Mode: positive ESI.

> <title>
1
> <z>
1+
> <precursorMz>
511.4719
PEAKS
(55.0550; 6) "C4H7+"
(57.0708; 76) "C4H9+"
(71.0864; 100) "C5H11+"
(73.0290; 5) "C3H5O2+"
(83.0500; 9) "C5H7O+"
(85.1020; 61) "C6H13+"
(89.0605; 3)
(91.9305; 2)
(99.1177; 8) "C7H15+"
(101.0604; 42) "C5H9O2+"
(111.0446; 39) "C6H7O2+"
(113.1332; 6) "C8H17+"
(127.1487; 3)
(129.0550; 38) "C6H9O3+"
(147.0655; 30) "C6H11O4+"
(311.2589; 24) "C19H35O3+"
(329.2682; 9) "C19H37O4+"
(469.3288; 6)
(470.3338; 5)
Assignment: Ion formula C32H63O4+; adduct and structure open. Class: Fatty Acyls. Elutes at 14.5 min.

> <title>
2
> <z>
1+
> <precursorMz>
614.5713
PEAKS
(55.0551; 4) "C4H7+"
(57.0344; 9) "C3H5O+"
(57.0708; 50) "C4H9+"
(67.0552; 16) "C5H7+"
(69.0707; 13) "C5H9+"
(71.0864; 55) "C5H11+"
(81.0707; 24) "C6H9+"
(83.0863; 19) "C6H11+"
(85.1019; 33) "C6H13+"
(89.0604; 4)
(91.9277; 2)
(91.9337; 3)
(95.0862; 39) "C7H11+"
(97.1019; 16) "C7H13+"
(109.1017; 20) "C8H13+"
(111.1175; 5) "C8H15+"
(123.1174; 10) "C9H15+"
(137.1329; 4) "C10H17+"
(239.2377; 5) "C16H31O+"
(257.2478; 2)
(264.2694; 4) "C18H34N+"
(285.2792; 2)
(313.2742; 84) "C19H37O3+"
(314.2783; 14)
(341.3055; 87) "C21H41O3+"
(342.3081; 13)
(579.5359; 100) "C37H71O4+"
(580.5394; 34)
Assignment: [M+NH4]+ of DG 16:0_18:0, C37H72O5 (rule-based lipid annotation). Elutes at 14.5 min.

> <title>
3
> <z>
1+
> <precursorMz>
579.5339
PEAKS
(55.0551; 3) "C4H7+"
(57.0708; 48) "C4H9+"
(67.0551; 13) "C5H7+"
(69.0707; 13) "C5H9+"
(71.0864; 45) "C5H11+"
(72.0900; 1)
(81.0707; 24) "C6H9+"
(83.0863; 18) "C6H11+"
(84.9676; 1)
(85.1019; 28) "C6H13+"
(91.9303; 11)
(95.0622; 1)
(95.0862; 32) "C7H11+"
(97.1020; 11) "C7H13+"
(106.9146; 1)
(109.1017; 20) "C8H13+"
(111.1176; 2)
(123.1171; 5) "C9H15+"
(137.1332; 1)
(180.0614; 1)
(239.2373; 6) "C16H31O+"
(268.3010; 2)
(303.1442; 2)
(344.0219; 1)
(510.0483; 1)
(579.5358; 100) "C37H71O4+ (precursor)"
Assignment: Ion formula C37H71O4+; adduct and structure open. Class: Glycerolipids. Elutes at 14.5 min.

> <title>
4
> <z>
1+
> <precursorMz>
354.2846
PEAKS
(59.0501; 24) "C3H7O+"
(87.0448; 12) "C4H7O2+"
(89.0605; 3)
(101.0968; 3)
(103.0760; 100) "C5H11O2+"
(104.0793; 4)
(119.0708; 4)
(163.1330; 3)
(175.1332; 7) "C9H19O3+"
Assignment: C17H40NO6+; most likely C17H36O6 as [M+NH4]+. No structure assigned. Elutes at 14.6 min.
Possible structures for C17H36O6 [M+NH4]+ (probability): CCCCOCCOCCOCOCCOCCOCCCC: 42%; none of these: 58%

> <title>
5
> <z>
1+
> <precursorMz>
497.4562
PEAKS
(55.0552; 8) "C4H7+"
(57.0708; 86) "C4H9+"
(59.0501; 3)
(59.0613; 3)
(71.0864; 100) "C5H11+"
(73.0293; 3)
(83.0499; 12) "C5H7O+"
(83.0865; 2)
(85.1020; 68) "C6H13+"
(87.0450; 8) "C4H7O2+"
(88.1127; 3)
(89.0605; 3)
(91.9307; 3)
(97.1019; 3)
(99.1177; 12) "C7H15+"
(101.0604; 49) "C5H9O2+"
(104.1078; 3)
(111.0446; 42) "C6H7O2+"
(113.1331; 9) "C8H17+"
(127.1484; 2)
(129.0551; 55) "C6H9O3+"
(147.0656; 35) "C6H11O4+"
(184.0737; 7)
(297.2420; 16) "C18H33O3+"
(298.2460; 2)
(311.2585; 14) "C19H35O3+"
(315.2538; 2)
(497.4601; 3) "C31H61O4+ (precursor)"
Assignment: Ion formula C31H61O4+; adduct and structure open. Class: Fatty Acyls. Elutes at 14.7 min.

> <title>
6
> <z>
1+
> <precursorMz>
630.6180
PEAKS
(56.0504; 2)
(67.0551; 3)
(71.0863; 2)
(79.0551; 3)
(81.0707; 4)
(82.0659; 10) "C5H8N+"
(93.0706; 2)
(95.0862; 4) "C7H11+"
(250.2531; 8) "C17H32N+"
(262.2533; 100) "C18H32N+"
(263.2567; 10)
(264.2700; 3)
(280.2640; 11) "C18H34NO+"
(612.6087; 5) "C42H78NO+"
(630.6196; 23) "C42H80NO2+ (precursor)"
Assignment: Ion formula C42H80NO2+; adduct and structure open. Elutes at 14.7 min.

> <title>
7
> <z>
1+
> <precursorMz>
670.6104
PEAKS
(57.0708; 2) "C4H9+"
(58.0661; 3) "C3H8N+"
(59.0614; 11)
(71.0864; 1) "C5H11+"
(73.0293; 4) "C3H5O2+"
(81.0707; 2) "C6H9+"
(85.1021; 1) "C6H13+"
(88.1129; 2) "C5H14N+"
(89.0608; 1)
(91.9325; 5)
(95.0863; 1) "C7H11+"
(109.1018; 1) "C8H13+"
(118.0865; 1) "C5H12NO2+"
(118.1236; 1) "C6H16NO+"
(125.9851; 1)
(147.1178; 1) "C11H15+"
(169.8448; 1)
(172.8340; 1)
(282.2790; 1) "C18H36NO+"
(296.3329; 3) "C20H42N+"
(369.3537; 2)
(552.6073; 11) "C37H78NO+"
(553.6168; 5)
(614.1577; 1)
(619.5951; 1)
(652.6243; 3)
(670.6126; 100) "C42H81NNaO3+ (precursor)"
Assignment: [M+Na]+ of Cer 42:2;O2, C42H81NO3. Another ion of the same compound would help confirm this. Elutes at 14.7 min.

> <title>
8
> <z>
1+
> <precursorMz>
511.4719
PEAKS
(55.0552; 7) "C4H7+"
(57.0709; 78) "C4H9+"
(59.0613; 5)
(69.0707; 2)
(71.0864; 100) "C5H11+"
(73.0293; 5) "C3H5O2+"
(83.0499; 8) "C5H7O+"
(85.1020; 69) "C6H13+"
(89.0605; 5)
(91.9297; 5)
(97.1019; 5) "C7H13+"
(99.1177; 10) "C7H15+"
(101.0604; 42) "C5H9O2+"
(111.0446; 34) "C6H7O2+"
(111.1172; 3)
(113.1332; 9) "C8H17+"
(127.1485; 3)
(129.0551; 43) "C6H9O3+"
(147.0656; 37) "C6H11O4+"
(311.2588; 25) "C19H35O3+"
(329.2692; 7) "C19H37O4+"
(469.3322; 5)
(470.3319; 6)
Assignment: Ion formula C32H63O4+; adduct and structure open. Elutes at 14.7 min.

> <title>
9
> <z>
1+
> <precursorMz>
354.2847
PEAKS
(59.0501; 22) "C3H7O+"
(87.0448; 12) "C4H7O2+"
(89.0604; 3)
(101.0968; 4)
(103.0760; 100) "C5H11O2+"
(104.0793; 4)
(119.0707; 3)
(163.1330; 3)
(175.1332; 6) "C9H19O3+"
Assignment: C17H40NO6+; most likely C17H36O6 as [M+NH4]+. No structure assigned. Elutes at 14.8 min.
Possible structures for C17H36O6 [M+NH4]+ (probability): CCCCOCCOCCOCOCCOCCOCCCC: 42%; none of these: 58%

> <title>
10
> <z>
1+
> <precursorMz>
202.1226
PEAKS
(91.9318; 1)
(102.0919; 1)
(145.0891; 1)
(173.0839; 2)
(174.0917; 43) "C11H12NO+"
(175.0951; 4)
(202.1231; 100) "C13H16NO+ (precursor)"
Assignment: Ion formula C13H16NO+; adduct and structure open. Elutes at 14.8 min.

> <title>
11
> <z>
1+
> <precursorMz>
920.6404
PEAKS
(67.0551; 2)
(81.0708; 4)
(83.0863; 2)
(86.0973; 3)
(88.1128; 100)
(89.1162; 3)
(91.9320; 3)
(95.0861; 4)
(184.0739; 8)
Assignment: Not annotated. Elutes at 14.8 min.

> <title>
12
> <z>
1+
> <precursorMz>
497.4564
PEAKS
(55.0551; 8) "C4H7+"
(57.0708; 83) "C4H9+"
(58.0740; 2)
(59.0613; 2)
(69.0707; 3)
(71.0864; 100) "C5H11+"
(72.0895; 3)
(73.0293; 2)
(83.0500; 9) "C5H7O+"
(83.0864; 3)
(85.1019; 73) "C6H13+"
(87.0449; 6) "C4H7O2+"
(89.0605; 3)
(91.9295; 3)
(99.1176; 13) "C7H15+"
(101.0604; 53) "C5H9O2+"
(104.1076; 3)
(111.0446; 37) "C6H7O2+"
(113.1332; 8) "C8H17+"
(127.1484; 3)
(129.0550; 51) "C6H9O3+"
(130.0584; 2)
(147.0654; 36) "C6H11O4+"
(184.0735; 7)
(297.2425; 16) "C18H33O3+"
(311.2575; 11) "C19H35O3+"
(329.2711; 2)
Assignment: Ion formula C31H61O4+; adduct and structure open. Class: Fatty Acyls. Elutes at 14.8 min.

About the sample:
Sample origin: Homo sapiens
Mass spectrometer: Q-Exactive
Preparation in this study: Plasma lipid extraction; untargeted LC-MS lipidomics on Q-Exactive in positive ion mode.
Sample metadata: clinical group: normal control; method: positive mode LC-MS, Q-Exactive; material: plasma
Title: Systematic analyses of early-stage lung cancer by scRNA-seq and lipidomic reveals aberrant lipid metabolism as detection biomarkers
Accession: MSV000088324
